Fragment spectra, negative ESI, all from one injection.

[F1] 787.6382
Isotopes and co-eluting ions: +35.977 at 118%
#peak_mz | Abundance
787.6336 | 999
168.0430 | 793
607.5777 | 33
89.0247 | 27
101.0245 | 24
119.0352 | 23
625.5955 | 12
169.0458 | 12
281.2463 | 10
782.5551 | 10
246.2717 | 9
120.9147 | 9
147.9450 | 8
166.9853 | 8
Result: Not annotated. RT = 16.2 min CE 30.

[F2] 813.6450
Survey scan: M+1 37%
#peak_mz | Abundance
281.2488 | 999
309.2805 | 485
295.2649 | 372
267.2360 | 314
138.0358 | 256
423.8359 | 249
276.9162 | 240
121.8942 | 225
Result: Not annotated. RT = 16.2 min CE 30.

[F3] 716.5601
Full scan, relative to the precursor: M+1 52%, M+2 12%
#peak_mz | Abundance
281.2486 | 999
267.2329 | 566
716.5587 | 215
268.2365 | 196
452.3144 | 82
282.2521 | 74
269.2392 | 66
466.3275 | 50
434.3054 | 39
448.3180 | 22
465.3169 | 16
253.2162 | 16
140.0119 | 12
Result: C40H79NO7P-; most likely C40H80NO7P as [M-H]-. No structure assigned. Class: Glycerophospholipids. Confidence 0.99. RT = 16.2 min CE 30.
Annotated peaks: 716.5587 C40H79NO7P- (precursor) | 452.3144 C22H47NO6P- | 281.2486 C18H33O2- | 267.2329 C17H31O2-

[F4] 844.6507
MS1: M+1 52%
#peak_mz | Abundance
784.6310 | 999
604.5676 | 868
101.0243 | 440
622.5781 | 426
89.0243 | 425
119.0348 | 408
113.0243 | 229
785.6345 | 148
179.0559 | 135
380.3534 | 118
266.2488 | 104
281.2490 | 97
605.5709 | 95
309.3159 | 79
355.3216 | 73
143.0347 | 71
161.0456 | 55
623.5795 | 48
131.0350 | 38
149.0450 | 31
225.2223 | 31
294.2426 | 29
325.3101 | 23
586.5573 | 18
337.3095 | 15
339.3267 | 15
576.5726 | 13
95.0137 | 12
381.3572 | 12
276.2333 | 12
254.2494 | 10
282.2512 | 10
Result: C47H90NO11-; most likely C45H87NO9 as [M+CH3COO]-. No structure assigned. Confidence 0.99. RT = 16.2 min CE 30.
Annotated peaks: 784.6310 C45H86NO9- loss of C2H4O2 | 622.5781 C39H76NO4- | 604.5676 C39H74NO3- | 380.3534 C24H46NO2- | 355.3216 C22H43O3- | 309.3159 C21H41O- | 281.2490 C18H33O2- | 266.2488 C17H32NO- | 179.0559 C6H11O6- | 161.0456 C6H9O5- | 143.0347 C6H7O4- | 119.0348 C4H7O4- | 113.0243 C5H5O3- | 101.0243 C4H5O3- | 89.0243 C3H5O3-

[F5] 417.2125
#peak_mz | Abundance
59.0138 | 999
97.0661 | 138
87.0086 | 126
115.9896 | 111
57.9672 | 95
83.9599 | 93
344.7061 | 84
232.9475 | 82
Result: The ion is C20H33O9-. Confidence 0.97. RT = 16.2 min CE 30.
Annotated peaks: 97.0661 C6H9O- | 87.0086 C3H3O3- | 59.0138 C2H3O2-

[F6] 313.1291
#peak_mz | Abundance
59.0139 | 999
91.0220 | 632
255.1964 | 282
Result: The ion is C15H21O7-. Another ion of the same compound would help confirm this. Confidence 0.94. RT = 16.2 min CE 30.
Annotated peaks: 59.0139 C2H3O2-

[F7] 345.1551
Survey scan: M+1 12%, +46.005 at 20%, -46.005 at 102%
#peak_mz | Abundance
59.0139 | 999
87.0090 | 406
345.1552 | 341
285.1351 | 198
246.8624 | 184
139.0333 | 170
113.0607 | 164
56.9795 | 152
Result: The ion is C16H25O8-. Confidence 0.97. RT = 16.2 min CE 30.
Annotated peaks: 345.1552 C16H25O8- (precursor) | 285.1351 C14H21O6- loss of C2H4O2 | 113.0607 C6H9O2- | 87.0090 C3H3O3- | 59.0139 C2H3O2-

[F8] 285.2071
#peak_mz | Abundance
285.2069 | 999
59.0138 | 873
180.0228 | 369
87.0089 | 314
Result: The ion is C16H29O4-. Confidence 0.92. RT = 16.2 min CE 30.
Annotated peaks: 285.2069 C16H29O4- (precursor) | 87.0089 C3H3O3- | 59.0138 C2H3O2-

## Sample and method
Organism or sample type: Caenorhabditis elegans
Mass spectrometer: Thermo Orbitrap ID-X Tribrid
This injection: genotype: osm-8(dr170) ptr-23(dr180) double mutant; method: negative mode lipidomics, C18; time: day 1 adult; medium: NGM plates with OP50, 51 mM NaCl; material: whole worms (day 1 adults); chromatography: Reversed phase; Thermo Accucore Vanquish C18+ UHPLC (100 x 2.1mm, 1.5um)
Dataset: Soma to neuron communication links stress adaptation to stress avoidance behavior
